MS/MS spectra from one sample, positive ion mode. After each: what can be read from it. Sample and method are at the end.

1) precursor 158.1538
strong (>30%): 158.1542 [precursor]
medium (5-30%): 102.0918 [C5H12NO+ (C4H8 lost)]
weak (<5%): 57.0707 [C4H9+]
What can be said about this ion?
C9H20NO+; most likely C9H19NO as [M+H]+. No structure assigned. Confidence 0.98. RT = 14.0 min

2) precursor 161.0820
strong (>30%): 161.0825 [precursor]
medium (5-30%): 93.0453 [C5H5N2+ (C3H4N2 lost)] 120.0560 [C6H6N3+ (C2H3N lost)] 121.0638 [C6H7N3+•] 134.0715 [C7H8N3+ (HCN lost)]
weak (<5%): 67.0299 [C3H3N2+ (C5H6N2 lost)] 68.0502 [C4H6N+ (C4H3N3 lost)] 69.0454 [C3H5N2+ (C5H4N2 lost)] 92.0500 [C6H6N+ (C2H3N3 lost)] 95.0610 [C5H7N2+ (C3H2N2 lost)] 96.0450 105.0703 107.0609 [C6H7N2+ (C2H2N2 lost)] 108.0562 [C5H6N3+ (C3H3N lost)] 111.0558 119.0607 [C7H7N2+ (CH2N2 lost)] 133.1012 136.0506 138.0663 146.0841
What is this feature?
The ion is C8H9N4+. Confidence 1.00. RT = 14.1 min

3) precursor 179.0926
strong (>30%): 137.0823 [C6H9N4+ (C2H2O lost)] 179.0929 [precursor]
medium (5-30%): 95.0610 [C5H7N2+ (C3H4N2O lost)] 146.9614 161.0823 [C8H9N4+ (H2O lost)] 169.9774
Best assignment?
The ion is C8H11N4O+. Confidence 1.00. RT = 14.1 min

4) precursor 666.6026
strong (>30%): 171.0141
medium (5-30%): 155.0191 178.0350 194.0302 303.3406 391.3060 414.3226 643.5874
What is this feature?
No annotation. RT = 14.1 min

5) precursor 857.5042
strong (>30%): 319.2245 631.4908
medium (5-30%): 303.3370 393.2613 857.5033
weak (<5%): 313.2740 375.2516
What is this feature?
No confident match or formula. RT = 14.1 min

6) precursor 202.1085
strong (>30%): 202.1089 [precursor]
medium (5-30%): 161.0822 [C8H9N4+ (C2H3N lost)] 175.0978 [C9H11N4+ (HCN lost)] 179.0927
weak (<5%): 65.9618 68.0500 [C4H6N+] 120.0561 [C6H6N3+ (C4H6N2 lost)] 121.0638 134.0714 [C7H8N3+ (C3H4N2 lost)] 149.0826 [C7H9N4+ (C3H3N lost)] 160.0869 [C9H10N3+ (CH2N2 lost)] 162.0903 [C8H10N4+•] 173.0825 [C9H9N4+ (CH3N lost)] 174.0914 [C9H10N4+•] 185.0822 [C10H9N4+ (NH3 lost)] 187.0860
Identity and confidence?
The ion is C10H12N5+. Confidence 1.00. RT = 14.1 min

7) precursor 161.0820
strong (>30%): 161.0825 [precursor]
medium (5-30%): 93.0453 [C5H5N2+ (C3H4N2 lost)] 120.0560 [C6H6N3+ (C2H3N lost)] 121.0638 [C6H7N3+•] 134.0715 [C7H8N3+ (HCN lost)]
weak (<5%): 68.0502 [C4H6N+ (C4H3N3 lost)] 69.0455 [C3H5N2+ (C5H4N2 lost)] 79.0297 [C4H3N2+ (C4H6N2 lost)] 92.0501 [C6H6N+ (C2H3N3 lost)] 95.0609 [C5H7N2+ (C3H2N2 lost)] 96.0449 105.0703 107.0608 [C6H7N2+ (C2H2N2 lost)] 108.0560 [C5H6N3+ (C3H3N lost)] 111.0557 119.0607 [C7H7N2+ (CH2N2 lost)] 133.1016 138.0663 144.0560 [C8H6N3+ (NH3 lost)] 146.0838
Annotation?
The ion is C8H9N4+. Confidence 1.00. RT = 14.2 min

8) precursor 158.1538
strong (>30%): 158.1542 [precursor]
medium (5-30%): 102.0919 [C5H12NO+ (C4H8 lost)]
weak (<5%): 57.0707 [C4H9+]
Which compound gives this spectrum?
C9H20NO+; most likely C9H19NO as [M+H]+. No structure assigned. Confidence 0.98. RT = 14.2 min

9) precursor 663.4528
strong (>30%): 383.1409 [C22H24O4P+] 439.2035 [C26H32O4P+] 495.2663 [C30H40O4P+] 551.3290 [C34H48O4P+] 607.3912 [C38H56O4P+ (C4H8 lost)]
medium (5-30%): 303.3448 327.0780 663.4535 [precursor]
What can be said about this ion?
Formula C42H63O4P, ion [M+H]+. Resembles Tris(2,4-di-tert-butylphenyl)phosphate (CC(C)(C)c1ccc(OP(=O)(Oc2ccc(C(C)(C)C)cc2C(C)(C)C)Oc2ccc(C(C)(C)C)cc2C(C)(C)C)c(C(C)(C)C)c1) but not peak for peak; possibly an isomer. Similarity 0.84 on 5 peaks. RT = 14.2 min

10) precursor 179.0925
strong (>30%): 137.0823 [C6H9N4+ (C2H2O lost)] 179.0929 [precursor]
medium (5-30%): 95.0609 [C5H7N2+ (C3H4N2O lost)] 146.9614 161.0824 [C8H9N4+ (H2O lost)]
weak (<5%): 169.9773
Identity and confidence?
The ion is C8H11N4O+. Confidence 1.00. RT = 14.2 min

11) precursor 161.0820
strong (>30%): 161.0825 [precursor]
medium (5-30%): 93.0453 [C5H5N2+ (C3H4N2 lost)] 120.0560 [C6H6N3+ (C2H3N lost)] 121.0638 [C6H7N3+•] 134.0715 [C7H8N3+ (HCN lost)]
weak (<5%): 54.0347 [C3H4N+] 68.0502 [C4H6N+ (C4H3N3 lost)] 69.0455 [C3H5N2+ (C5H4N2 lost)] 79.0298 [C4H3N2+ (C4H6N2 lost)] 92.0501 [C6H6N+ (C2H3N3 lost)] 95.0609 [C5H7N2+ (C3H2N2 lost)] 96.0450 107.0608 [C6H7N2+ (C2H2N2 lost)] 108.0560 [C5H6N3+ (C3H3N lost)] 111.0558 119.0607 [C7H7N2+ (CH2N2 lost)] 133.1015 138.0664 146.0841
Identity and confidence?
The ion is C8H9N4+. Confidence 1.00. RT = 14.3 min

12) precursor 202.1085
strong (>30%): 202.1088 [precursor]
medium (5-30%): 161.0822 [C8H9N4+ (C2H3N lost)] 175.0979 [C9H11N4+ (HCN lost)] 179.0928
weak (<5%): 120.0560 [C6H6N3+ (C4H6N2 lost)] 134.0715 [C7H8N3+ (C3H4N2 lost)] 149.0824 [C7H9N4+ (C3H3N lost)] 160.0871 [C9H10N3+ (CH2N2 lost)] 162.0901 [C8H10N4+•] 173.0825 [C9H9N4+ (CH3N lost)] 174.0917 185.0822 [C10H9N4+ (NH3 lost)] 187.0860
Annotation?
The ion is C10H12N5+. Confidence 1.00. RT = 14.3 min

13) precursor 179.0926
strong (>30%): 137.0823 [C6H9N4+ (C2H2O lost)] 179.0928 [precursor]
medium (5-30%): 95.0609 [C5H7N2+ (C3H4N2O lost)] 146.9613 161.0821 [C8H9N4+ (H2O lost)] 169.9774
Identity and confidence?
The ion is C8H11N4O+. Confidence 1.00. RT = 14.3 min

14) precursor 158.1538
strong (>30%): 158.1541 [precursor]
medium (5-30%): 102.0918 [C5H12NO+ (C4H8 lost)]
weak (<5%): 57.0706 [C4H9+]
What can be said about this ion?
C9H20NO+; most likely C9H19NO as [M+H]+. No structure assigned. Confidence 0.98. RT = 14.3 min

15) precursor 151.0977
strong (>30%): 151.0981 [precursor]
medium (5-30%): 110.0717 [C5H8N3+ (C2H3N lost)] 111.0795
weak (<5%): 68.0501 [C4H6N+ (C3H5N3 lost)] 69.0454 [C3H5N2+ (C4H6N2 lost)] 82.0657 [C5H8N+ (C2H3N3 lost)] 84.0563 [C3H6N3+ (C4H5N lost)] 95.0860 109.0764 [C6H9N2+ (CH2N2 lost)] 123.0805 124.0872 [C6H10N3+ (HCN lost)] 134.0714 [C7H8N3+ (NH3 lost)]
Annotation?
The ion is C7H11N4+. Confidence 0.99. RT = 14.3 min

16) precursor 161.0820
strong (>30%): 161.0824 [precursor]
medium (5-30%): 93.0453 [C5H5N2+ (C3H4N2 lost)] 120.0559 [C6H6N3+ (C2H3N lost)] 121.0637 [C6H7N3+•] 134.0714 [C7H8N3+ (HCN lost)]
weak (<5%): 68.0502 [C4H6N+ (C4H3N3 lost)] 69.0454 [C3H5N2+ (C5H4N2 lost)] 79.0297 [C4H3N2+ (C4H6N2 lost)] 92.0501 [C6H6N+ (C2H3N3 lost)] 95.0609 [C5H7N2+ (C3H2N2 lost)] 96.0449 107.0609 [C6H7N2+ (C2H2N2 lost)] 108.0561 [C5H6N3+ (C3H3N lost)] 111.0557 119.0607 [C7H7N2+ (CH2N2 lost)] 133.1014 138.0665 144.0558 [C8H6N3+ (NH3 lost)] 146.0839
What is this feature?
The ion is C8H9N4+. Confidence 1.00. RT = 14.4 min

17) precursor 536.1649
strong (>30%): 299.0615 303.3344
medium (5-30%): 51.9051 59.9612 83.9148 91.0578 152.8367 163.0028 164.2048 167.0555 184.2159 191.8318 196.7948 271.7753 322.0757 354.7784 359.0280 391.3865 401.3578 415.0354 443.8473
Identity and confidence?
No annotation. RT = 14.4 min

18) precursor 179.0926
strong (>30%): 137.0822 [C6H9N4+ (C2H2O lost)] 179.0928 [precursor]
medium (5-30%): 95.0609 [C5H7N2+ (C3H4N2O lost)] 146.9613 161.0820 [C8H9N4+ (H2O lost)] 169.9772
Identity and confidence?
The ion is C8H11N4O+. Confidence 1.00. RT = 14.4 min

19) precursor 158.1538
strong (>30%): 158.1541 [precursor]
medium (5-30%): 102.0918 [C5H12NO+ (C4H8 lost)]
weak (<5%): 57.0706 [C4H9+]
Identity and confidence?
C9H20NO+; most likely C9H19NO as [M+H]+. No structure assigned. Confidence 0.98. RT = 14.4 min

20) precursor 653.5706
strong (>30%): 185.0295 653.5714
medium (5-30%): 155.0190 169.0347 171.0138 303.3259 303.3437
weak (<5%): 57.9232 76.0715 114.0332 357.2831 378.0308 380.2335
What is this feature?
Not annotated. RT = 14.5 min

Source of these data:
Acquired on: Orbitrap QExactive HF
Study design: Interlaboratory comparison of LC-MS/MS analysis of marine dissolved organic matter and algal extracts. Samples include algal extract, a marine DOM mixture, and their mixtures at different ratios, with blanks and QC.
Run type: blank
Data set: DOM Interlab-LCMS 2021 - lab15
Accession: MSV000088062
